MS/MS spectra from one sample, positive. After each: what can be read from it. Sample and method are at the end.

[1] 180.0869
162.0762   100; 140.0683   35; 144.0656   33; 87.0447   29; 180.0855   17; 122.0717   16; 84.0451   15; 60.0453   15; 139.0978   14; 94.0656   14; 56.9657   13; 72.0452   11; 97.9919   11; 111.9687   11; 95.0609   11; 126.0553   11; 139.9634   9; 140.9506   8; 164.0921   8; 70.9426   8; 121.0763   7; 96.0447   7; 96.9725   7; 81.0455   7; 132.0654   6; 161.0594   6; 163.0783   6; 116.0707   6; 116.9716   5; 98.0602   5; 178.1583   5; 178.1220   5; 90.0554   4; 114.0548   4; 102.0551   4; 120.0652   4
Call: Fragments: 162.0762 C6H12NO4+, 144.0656 C6H10NO3+, 87.0447 C4H7O2+, 84.0451 C4H6NO+, 72.0452 C3H6NO+, 60.0453 C2H6NO+. Ion C6H14NO5+, likely [M+H]+ of C6H13NO5; structure open. Observed at 9.4 min.
Possible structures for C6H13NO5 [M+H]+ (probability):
- Nojirimycin, OCC1NC(O)C(O)C(O)C1O: 0.10
- Glucosamine, NC1C(O)OC(CO)C(O)C1O: 0.05
- something else: 0.85

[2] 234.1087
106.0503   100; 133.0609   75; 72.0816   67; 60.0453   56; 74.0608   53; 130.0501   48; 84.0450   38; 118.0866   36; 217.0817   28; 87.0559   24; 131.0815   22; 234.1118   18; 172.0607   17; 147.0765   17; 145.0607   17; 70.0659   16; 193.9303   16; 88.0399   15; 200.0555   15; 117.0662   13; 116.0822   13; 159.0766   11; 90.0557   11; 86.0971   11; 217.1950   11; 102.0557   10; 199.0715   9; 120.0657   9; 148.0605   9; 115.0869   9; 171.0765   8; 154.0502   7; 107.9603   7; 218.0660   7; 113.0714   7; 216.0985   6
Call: Ion C8H16N3O5+, likely [M+H]+ of C8H15N3O5; structure open. Observed at 9.4 min.

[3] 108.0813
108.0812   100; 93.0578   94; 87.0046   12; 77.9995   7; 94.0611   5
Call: Unknown. Observed at 9.4 min.

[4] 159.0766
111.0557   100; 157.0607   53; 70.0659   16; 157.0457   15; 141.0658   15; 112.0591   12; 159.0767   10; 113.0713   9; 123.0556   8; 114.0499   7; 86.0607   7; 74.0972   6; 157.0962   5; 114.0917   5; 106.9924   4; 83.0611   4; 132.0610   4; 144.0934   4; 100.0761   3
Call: Ion C6H11N2O3+, likely [M+H]+ of C6H10N2O3; structure open. Observed at 9.4 min.
Possible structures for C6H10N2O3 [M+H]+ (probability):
- 1-(1H-imidazol-4-yl)propane-1,2,3-triol, OCC(O)C(O)c1c[nH]cn1: 0.46
- something else: 0.54

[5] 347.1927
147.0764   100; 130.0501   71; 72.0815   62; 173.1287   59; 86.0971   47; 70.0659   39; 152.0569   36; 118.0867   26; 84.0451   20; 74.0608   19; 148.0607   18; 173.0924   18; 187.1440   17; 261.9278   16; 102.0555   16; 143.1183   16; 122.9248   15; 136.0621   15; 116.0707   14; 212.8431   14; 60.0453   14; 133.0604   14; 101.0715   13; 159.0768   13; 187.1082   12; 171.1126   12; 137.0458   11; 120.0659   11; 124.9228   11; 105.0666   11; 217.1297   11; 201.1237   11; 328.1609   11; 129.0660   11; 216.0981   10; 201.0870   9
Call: Ion C14H27N4O6+, likely [M+H]+ of C14H26N4O6; structure open. Class: Polypeptides. Observed at 9.5 min.

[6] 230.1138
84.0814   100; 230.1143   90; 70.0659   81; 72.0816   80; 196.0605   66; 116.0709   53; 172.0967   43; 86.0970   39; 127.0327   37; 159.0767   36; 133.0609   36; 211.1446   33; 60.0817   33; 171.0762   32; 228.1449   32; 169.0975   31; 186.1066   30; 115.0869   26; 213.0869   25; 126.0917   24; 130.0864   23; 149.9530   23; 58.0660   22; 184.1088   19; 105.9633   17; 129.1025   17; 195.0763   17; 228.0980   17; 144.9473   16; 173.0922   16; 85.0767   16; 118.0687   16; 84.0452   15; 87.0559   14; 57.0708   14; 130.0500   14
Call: Fragments: 116.0709 C5H10NO2+, 84.0814 C5H10N+, 72.0816 C4H10N+, 70.0659 C4H8N+. Ion C9H16N3O4+, likely [M+H]+ of C9H15N3O4; structure open. Observed at 9.5 min.

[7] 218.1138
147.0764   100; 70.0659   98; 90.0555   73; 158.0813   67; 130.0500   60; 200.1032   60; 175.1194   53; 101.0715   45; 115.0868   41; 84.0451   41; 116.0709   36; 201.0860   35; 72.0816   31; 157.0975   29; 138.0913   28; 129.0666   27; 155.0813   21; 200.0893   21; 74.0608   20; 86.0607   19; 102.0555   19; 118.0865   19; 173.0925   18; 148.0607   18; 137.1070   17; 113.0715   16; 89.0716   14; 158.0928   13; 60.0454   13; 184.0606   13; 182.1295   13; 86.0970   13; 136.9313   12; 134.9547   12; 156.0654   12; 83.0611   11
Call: Fragments: 147.0764 C5H11N2O3+, 90.0555 C3H8NO2+, 70.0659 C4H8N+. Ion C8H16N3O4+, likely [M+H]+ of C8H15N3O4; structure open. Observed at 9.5 min.
Possible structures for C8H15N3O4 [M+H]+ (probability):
- Alanyl-l-glutamine, CC(N)C(=O)NC(CCC(N)=O)C(=O)O: 0.27
- something else: 0.73

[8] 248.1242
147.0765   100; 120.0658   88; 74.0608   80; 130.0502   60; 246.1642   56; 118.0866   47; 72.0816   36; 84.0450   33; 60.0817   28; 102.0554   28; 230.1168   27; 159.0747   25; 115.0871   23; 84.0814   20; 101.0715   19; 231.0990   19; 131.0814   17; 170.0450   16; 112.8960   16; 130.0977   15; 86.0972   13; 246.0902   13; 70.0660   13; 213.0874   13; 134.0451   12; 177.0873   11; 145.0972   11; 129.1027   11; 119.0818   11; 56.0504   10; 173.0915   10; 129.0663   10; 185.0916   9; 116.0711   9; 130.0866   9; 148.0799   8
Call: Ion C9H18N3O5+, likely [M+H]+ of C9H17N3O5; structure open. Observed at 9.7 min.

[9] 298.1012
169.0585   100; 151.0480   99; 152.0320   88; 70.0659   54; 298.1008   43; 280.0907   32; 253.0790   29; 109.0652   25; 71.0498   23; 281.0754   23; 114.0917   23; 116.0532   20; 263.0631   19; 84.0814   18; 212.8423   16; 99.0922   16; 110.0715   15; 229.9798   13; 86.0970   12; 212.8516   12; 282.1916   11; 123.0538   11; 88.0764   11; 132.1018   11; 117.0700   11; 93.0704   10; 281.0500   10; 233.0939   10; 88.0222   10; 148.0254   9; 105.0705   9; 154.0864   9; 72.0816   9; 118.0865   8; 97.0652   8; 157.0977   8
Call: Ion C10H17N3NaO6+, likely [M+Na]+ of C10H17N3O6; structure open. Class: Carboxylic acids and derivatives. Another ion of the same compound would help confirm this. Observed at 9.7 min.

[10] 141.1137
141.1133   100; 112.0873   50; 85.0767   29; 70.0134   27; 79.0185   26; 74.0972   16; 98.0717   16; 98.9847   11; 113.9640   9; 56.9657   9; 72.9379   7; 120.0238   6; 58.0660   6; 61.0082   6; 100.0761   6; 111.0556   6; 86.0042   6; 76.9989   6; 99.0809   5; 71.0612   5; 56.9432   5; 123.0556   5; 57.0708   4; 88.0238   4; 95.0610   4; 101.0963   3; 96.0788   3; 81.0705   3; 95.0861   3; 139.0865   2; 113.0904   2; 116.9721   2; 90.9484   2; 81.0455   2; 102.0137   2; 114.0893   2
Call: Peaks explained: 112.0873 C5H10N3+, 98.0717 C4H8N3+, 85.0767 C4H9N2+, 74.0972 C4H12N+. Ion C6H13N4+, likely [M+H]+ of C6H12N4; structure open. Observed at 9.7 min.

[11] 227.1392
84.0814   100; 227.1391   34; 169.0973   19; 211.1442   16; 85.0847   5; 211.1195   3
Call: Ion C11H19N2O3+, likely [M+H]+ of C11H18N2O3; structure open. Class: Carboxylic acids and derivatives. Observed at 9.7 min.
Possible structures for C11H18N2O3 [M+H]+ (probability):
- 1-(piperidine-2-carbonyl)pyrrolidine-2-carboxylic acid, O=C(O)C1CCCN1C(=O)C1CCCCN1: 0.19
- CC1(C(=O)N2CCCC2C(=O)O)CCCN1: 0.03
- something else: 0.78

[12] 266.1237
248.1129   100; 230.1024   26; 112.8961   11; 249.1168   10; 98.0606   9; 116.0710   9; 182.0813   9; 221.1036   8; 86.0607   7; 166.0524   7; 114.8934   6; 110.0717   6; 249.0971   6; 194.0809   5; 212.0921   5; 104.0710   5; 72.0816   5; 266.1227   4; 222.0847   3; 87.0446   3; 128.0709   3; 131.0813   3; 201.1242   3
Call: Assigned ions: 248.1129 C10H18NO6+, 230.1024 C10H16NO5+, 182.0813 C9H12NO3+, 116.0710 C5H10NO2+, 98.0606 C5H8NO+, 86.0607 C4H8NO+. Ion C10H20NO7+, likely [M+H]+ of C10H19NO7; structure open. Observed at 9.8 min.
Possible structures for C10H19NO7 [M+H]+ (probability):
- 1-[(3-carboxypropyl)amino]-1-deoxy-fructofuranose, O=C(O)CCCNCC1(O)OC(CO)C(O)C1O: 0.06
- O=CC(NCCCC(=O)O)C(O)C(O)C(O)CO (in silico): 0.04
- something else: 0.90

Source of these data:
Source: Streptomyces nojiriensis
Acquired on: Q Exactive HF
Material: culture extract
Genome: CP071139
Genotype: wild type
Strain: JCM 3382
Title: LC-MS/MS analaysis of Streptomyces nojiriensis JCM 3382 for secondary metabolite screening
Tags: Streptomyces nojiriensis JCM 3382, antibiotics, nojirimycin, biosynthetic gene cluster, secondary metabolism, comparative genomics
Repository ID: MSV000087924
